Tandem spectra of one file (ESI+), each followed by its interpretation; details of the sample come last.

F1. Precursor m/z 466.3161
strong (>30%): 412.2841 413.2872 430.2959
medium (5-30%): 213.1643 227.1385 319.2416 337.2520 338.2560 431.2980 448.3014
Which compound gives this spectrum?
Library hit: glycocholic acid; C26H43NO6; [M+H]+; CC(CCC(=O)NCC(=O)O)C1CCC2C3C(O)CC4CC(O)CCC4(C)C3CC(O)C12C. It comes off at 5.3 min.
Fragment ions: 430.2959: C26H40NO4+ (loss of 2 H2O); 412.2841: C26H38NO3+ (loss of 3 H2O); 337.2520: C24H33O+; 319.2416: C24H31+; 213.1643: C16H21+

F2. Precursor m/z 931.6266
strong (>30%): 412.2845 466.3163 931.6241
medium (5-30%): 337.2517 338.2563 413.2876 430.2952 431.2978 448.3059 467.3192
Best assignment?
The ion is C52H87N2O12+. It comes off at 5.6 min.
Fragment ions: 931.6241: C52H87N2O12+ precursor; 466.3163: C26H44NO6+; 448.3059: C26H42NO5+; 430.2952: C26H40NO4+; 412.2845: C26H38NO3+

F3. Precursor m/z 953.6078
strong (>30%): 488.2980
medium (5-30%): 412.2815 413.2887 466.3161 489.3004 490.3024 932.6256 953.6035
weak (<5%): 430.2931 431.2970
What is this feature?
The ion is C52H86N2NaO12+. Class: Steroids and steroid derivatives. It comes off at 5.7 min.
Fragment ions: 953.6035: C52H86N2NaO12+ precursor; 412.2815: C24H39NNaO3+

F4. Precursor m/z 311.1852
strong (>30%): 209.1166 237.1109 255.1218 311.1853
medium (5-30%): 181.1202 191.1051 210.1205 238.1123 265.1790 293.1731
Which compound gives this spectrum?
Tentative composition C17H27O5+. It comes off at 5.7 min.
Fragment ions: 311.1853: C17H27O5+ precursor; 293.1731: C17H25O4+ (loss of H2O); 265.1790: C16H25O3+ (loss of CH2O2); 255.1218: C13H19O5+ (loss of C4H8); 237.1109: C13H17O4+ (loss of C4H10O); 209.1166: C12H17O3+

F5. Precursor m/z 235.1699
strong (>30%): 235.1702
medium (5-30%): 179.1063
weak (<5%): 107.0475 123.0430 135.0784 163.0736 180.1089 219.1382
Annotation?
C15H22O2, seen as [M+H]+; assigned to 3,5-Ditert-butyl-4-hydroxybenzaldehyde, CC(C)(C)c1cc(C=O)cc(C(C)(C)C)c1O. It comes off at 7.5 min.
Chance of each structure for C15H22O2 [M+H]+: 0.90 3,5-Ditert-butyl-4-hydroxybenzaldehyde, CC(C)(C)c1cc(C=O)cc(C(C)(C)C)c1O; 0.05 3,5-Di-tert-butylsalicylaldehyde, CC(C)(C)c1cc(C=O)c(O)c(C(C)(C)C)c1; 0.05 not listed
Fragment ions: 235.1702: C15H23O2+ precursor; 219.1382: C14H19O2+ (loss of CH4); 179.1063: C11H15O2+ (loss of C4H8); 123.0430: C7H7O2+

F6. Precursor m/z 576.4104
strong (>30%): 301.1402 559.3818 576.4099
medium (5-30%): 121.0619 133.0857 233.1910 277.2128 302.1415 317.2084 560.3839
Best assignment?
Formula C29H55N5O5 ([M+Na]+), rings plus double bonds: 5. No structure assigned. It comes off at 7.7 min.
Fragment ions: 576.4099: C29H55N5NaO5+ precursor; 559.3818: C29H52N4NaO5+ (loss of NH3); 233.1910: C16H25O+

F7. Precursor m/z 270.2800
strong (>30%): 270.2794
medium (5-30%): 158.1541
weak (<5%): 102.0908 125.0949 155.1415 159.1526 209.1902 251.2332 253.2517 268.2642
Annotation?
Likely formula C17H35NO ([M+H]+, ion C17H36NO+). It comes off at 8.4 min.
Chance of each structure for C17H35NO [M+H]+: 0.48 N-octylnonanamide, CCCCCCCCNC(=O)CCCCCCCC; 0.07 N-dodecylpentanamide, CCCCCCCCCCCCNC(=O)CCCC; 0.04 7-methyl-N-octyloctanamide, CCCCCCCCNC(=O)CCCCCC(C)C; 0.41 not listed
Fragment ions: 270.2794: C17H36NO+ precursor; 253.2517: C17H33O+ (loss of NH3); 158.1541: C9H20NO+; 102.0908: C5H12NO+

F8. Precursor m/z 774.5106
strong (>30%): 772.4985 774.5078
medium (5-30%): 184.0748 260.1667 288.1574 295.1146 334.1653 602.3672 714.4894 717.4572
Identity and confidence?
PC 36:8, C44H72NO8P, [M+H]+; phosphatidylcholine by its class-specific fragments. It comes off at 10.8 min.
Fragment ions: 774.5078: C44H73NO8P+ precursor; 714.4894: C42H69NO6P+ (loss of C2H4O2); 295.1146: C22H15O+; 288.1574: C10H27NO6P+; 260.1667: C16H22NO2+

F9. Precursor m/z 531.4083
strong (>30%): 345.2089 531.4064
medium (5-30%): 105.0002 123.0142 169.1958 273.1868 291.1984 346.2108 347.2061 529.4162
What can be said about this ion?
C30H58O5S, [M+H]+: CCCCCCCCCCCCOC(=O)CCSCCC(=O)OCCCCCCC(O)CCCCC or an isomer (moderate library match). Branching and double-bond position are not determined by this spectrum. It comes off at 11.5 min.
Fragment ions: 531.4064: C30H59O5S+ precursor; 345.2089: C18H33O4S+; 169.1958: C12H25+; 105.0002: C3H5O2S+

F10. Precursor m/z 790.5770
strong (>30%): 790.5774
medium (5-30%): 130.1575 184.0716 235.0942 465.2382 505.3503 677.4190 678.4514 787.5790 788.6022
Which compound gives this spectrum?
[M+H]+ of PC O-38:7, C46H80NO7P (rule-based lipid annotation). Only the total of carbons and double bonds is known. It comes off at 12.2 min.
Fragment ions: 790.5774: C46H81NO7P+ precursor; 678.4514: C38H65NO7P+; 465.2382: C25H38O6P+

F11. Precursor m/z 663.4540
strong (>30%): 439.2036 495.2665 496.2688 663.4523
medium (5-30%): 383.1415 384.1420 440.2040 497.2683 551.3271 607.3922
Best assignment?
Level 2: Tris(2,4-di-tert-butylphenyl)phosphate | C42H63O4P | [M+H]+ | CC(C)(C)c1ccc(OP(=O)(Oc2ccc(C(C)(C)C)cc2C(C)(C)C)Oc2ccc(C(C)(C)C)cc2C(C)(C)C)c(C(C)(C)C)c1. It comes off at 12.8 min.
Fragment ions: 663.4523: C42H64O4P+ precursor; 607.3922: C38H56O4P+ (loss of C4H8); 551.3271: C34H48O4P+; 495.2665: C30H40O4P+; 439.2036: C26H32O4P+; 383.1415: C22H24O4P+

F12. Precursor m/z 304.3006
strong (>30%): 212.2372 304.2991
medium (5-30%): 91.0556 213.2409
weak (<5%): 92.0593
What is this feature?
[M]+ of C21H38N: Benzododecinium, CCCCCCCCCCCC[N+](C)(C)Cc1ccccc1, or an isomer much like it. Class: Benzene and substituted derivatives. It comes off at 13.2 min.
Chance of each structure for C21H38N [M]+: 0.97 Benzododecinium, CCCCCCCCCCCC[N+](C)(C)Cc1ccccc1; 0.03 not listed
Fragment ions: 304.2991: C21H38N+ precursor; 212.2372: C14H30N+ (loss of C7H8); 91.0556: C7H7+

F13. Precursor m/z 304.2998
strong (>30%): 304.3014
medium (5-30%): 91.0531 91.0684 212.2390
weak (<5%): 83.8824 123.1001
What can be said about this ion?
The ion is C21H38N+. It comes off at 13.7 min.
Fragment ions: 304.3014: C21H38N+ precursor; 212.2390: C14H30N+ (loss of C7H8); 91.0531: C7H7+

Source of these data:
Organism: Tunicata
Acquired on: Bruker Maxis qTOF
Preparation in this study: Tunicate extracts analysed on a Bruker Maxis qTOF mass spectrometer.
Material: tunicate extract
Setting: South Africa marine collection
Method: Bruker Maxis qTOF
Title: South African Tunicate Collection
